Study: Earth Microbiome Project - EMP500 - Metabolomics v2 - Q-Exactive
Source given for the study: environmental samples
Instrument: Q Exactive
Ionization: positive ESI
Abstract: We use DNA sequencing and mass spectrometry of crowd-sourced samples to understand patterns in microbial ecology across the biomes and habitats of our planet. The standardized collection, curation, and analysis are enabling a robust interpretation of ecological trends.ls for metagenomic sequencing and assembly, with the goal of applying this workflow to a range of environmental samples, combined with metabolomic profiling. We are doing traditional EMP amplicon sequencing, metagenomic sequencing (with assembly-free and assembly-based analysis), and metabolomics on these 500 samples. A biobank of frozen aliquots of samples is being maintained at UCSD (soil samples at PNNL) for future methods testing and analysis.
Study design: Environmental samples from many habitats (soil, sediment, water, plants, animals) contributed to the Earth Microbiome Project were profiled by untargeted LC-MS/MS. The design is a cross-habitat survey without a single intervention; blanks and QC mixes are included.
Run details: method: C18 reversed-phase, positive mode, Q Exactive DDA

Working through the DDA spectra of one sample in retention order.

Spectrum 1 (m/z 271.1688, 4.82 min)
over 60%: m/z 271.1692 [C18H23O2+ precursor]
5 to 25%: m/z 79.0545 [C6H7+] 93.0698 [C7H9+] 117.0701 [C9H9+] 129.0697 [C10H9+] 131.0853 [C10H11+] 143.0855 [C11H11+] 145.1012 [C11H13+] 155.0857 [C12H11+] 157.1012 [C12H13+] 169.1013 [C13H13+] 171.1170 [C13H15+] 183.1170 [C14H15+ loss of C4H8O2] 187.1115 [C13H15O+ loss of C5H8O] 211.1482 [C16H19+ loss of C2H4O2] 225.1639 [C17H21+ loss of CH2O2] 235.1484 [C18H19+ loss of 2 H2O] 253.1585 [C18H21O+ loss of H2O]
Composition C18H23O2+; not identified further. Confidence 1.00.

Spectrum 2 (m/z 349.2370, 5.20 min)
over 60%: m/z 215.1794 [C16H23+] 257.1898 [C18H25O+ loss of C3H8O3]
25 to 60%: m/z 119.0855 [C9H11+] 133.1011 [C10H13+] 145.1011 [C11H13+] 159.1168 [C12H15+] 173.1324 [C13H17+] 229.1951 [C17H25+] 239.1794 [C18H23+] 349.2371 [C21H33O4+ precursor]
5 to 25%: m/z 81.0700 [C6H9+] 93.0699 [C7H9+] 95.0855 [C7H11+] 121.1011 [C9H13+] 131.0855 [C10H11+] 147.1168 [C11H15+] 213.1637 [C16H21+] 275.2005 [C18H27O2+ loss of C3H6O2]
Composition C21H33O4+; not identified further. Confidence 1.00.

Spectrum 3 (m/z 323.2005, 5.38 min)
over 60%: m/z 323.2001 [C22H27O2+ precursor]
25 to 60%: m/z 305.1904 [C22H25O+ loss of H2O]
5 to 25%: m/z 79.0544 [C6H7+] 91.0542 [C7H7+] 93.0699 [C7H9+] 95.0856 [C7H11+] 105.0700 [C8H9+] 117.0699 [C9H9+] 129.0699 [C10H9+] 133.1012 [C10H13+] 143.0856 [C11H11+] 167.0856 [C13H11+] 169.1008 [C13H13+] 181.1015 [C14H13+] 195.1169 [C15H15+] 207.1167 [C16H15+] 209.1327 [C16H17+] 263.1794 [C20H23+ loss of C2H4O2]
Composition C22H27O2+; not identified further. Confidence 1.00.

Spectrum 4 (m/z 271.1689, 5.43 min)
over 60%: m/z 211.1481 [C16H19+ loss of C2H4O2] 271.1691 [C18H23O2+ precursor]
25 to 60%: m/z 169.1008 [C13H13+] 209.1329 [C16H17+ loss of C2H6O2] 253.1590 [C18H21O+ loss of H2O]
5 to 25%: m/z 91.0544 [C7H7+] 105.0700 [C8H9+] 117.0700 [C9H9+] 129.0697 [C10H9+] 133.1019 [C10H13+] 143.0853 [C11H11+] 145.1010 [C11H13+] 155.0852 [C12H11+] 157.1011 [C12H13+] 171.1167 [C13H15+] 183.1174 [C14H15+ loss of C4H8O2] 225.1638 [C17H21+ loss of CH2O2] 235.1471 [C18H19+ loss of 2 H2O]
Composition C18H23O2+; not identified further. Confidence 1.00.

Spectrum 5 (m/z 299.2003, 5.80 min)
over 60%: m/z 299.2005 [C20H27O2+ precursor]
5 to 25%: m/z 91.0541 [C7H7+] 93.0701 [C7H9+] 105.0700 [C8H9+] 117.0697 [C9H9+] 119.0854 [C9H11+] 129.0698 [C10H9+] 131.0853 [C10H11+] 143.0853 [C11H11+] 145.1010 [C11H13+] 157.1013 [C12H13+] 171.1166 [C13H15+] 183.1167 [C14H15+] 185.1325 [C14H17+] 197.1323 [C15H17+] 199.1482 [C15H19+] 263.1791 [C20H23+ loss of 2 H2O] 281.1899 [C20H25O+ loss of H2O]
Composition C20H27O2+; not identified further. Confidence 1.00.

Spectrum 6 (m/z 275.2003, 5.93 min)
over 60%: m/z 275.2004 [C18H27O2+ precursor]
25 to 60%: m/z 91.0542 [C7H7+] 119.0854 [C9H11+] 133.1010 [C10H13+]
5 to 25%: m/z 67.0545 [C5H7+] 69.0701 [C5H9+] 81.0700 [C6H9+] 93.0699 [C7H9+] 95.0855 [C7H11+] 105.0698 [C8H9+] 109.1011 [C8H13+] 131.0854 [C10H11+] 145.1011 [C11H13+] 147.1167 [C11H15+] 159.1167 [C12H15+] 161.1324 [C12H17+] 173.1324 [C13H17+] 239.1792 [C18H23+ loss of 2 H2O]
Composition C18H27O2+; not identified further. Confidence 1.00.

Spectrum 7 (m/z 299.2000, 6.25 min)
over 60%: m/z 299.2004 [C20H27O2+ precursor]
25 to 60%: m/z 143.0854 [C11H11+] 281.1898 [C20H25O+ loss of H2O]
5 to 25%: m/z 57.0340 [C3H5O+] 91.0541 [C7H7+] 95.0855 [C7H11+] 117.0698 [C9H9+] 119.0856 [C9H11+] 129.0698 [C10H9+] 131.0855 [C10H11+] 157.1012 [C12H13+] 171.1166 [C13H15+] 183.1165 [C14H15+] 185.1323 [C14H17+] 197.1322 [C15H17+] 209.1326 [C16H17+ loss of C4H10O2] 215.1431 [C15H19O+ loss of C5H8O] 227.1429 [C16H19O+ loss of C4H8O]
Composition C20H27O2+; not identified further. Confidence 1.00.

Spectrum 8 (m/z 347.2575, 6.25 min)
over 60%: m/z 329.2474 [C22H33O2+ loss of H2O] 347.2576 [C22H35O3+ precursor]
25 to 60%: m/z 81.0699 [C6H9+] 135.0803 [C9H11O+] 177.1275 [C12H17O+]
5 to 25%: m/z 67.0545 [C5H7+] 69.0702 [C5H9+] 79.0543 [C6H7+] 93.0698 [C7H9+] 95.0855 [C7H11+] 105.0698 [C8H9+] 107.0855 [C8H11+] 117.0696 [C9H9+] 119.0852 [C9H11+] 121.1010 [C9H13+] 131.0855 [C10H11+] 133.1011 [C10H13+] 191.1429 [C13H19O+]
Tentative composition C22H35O3+. Confidence 0.80.
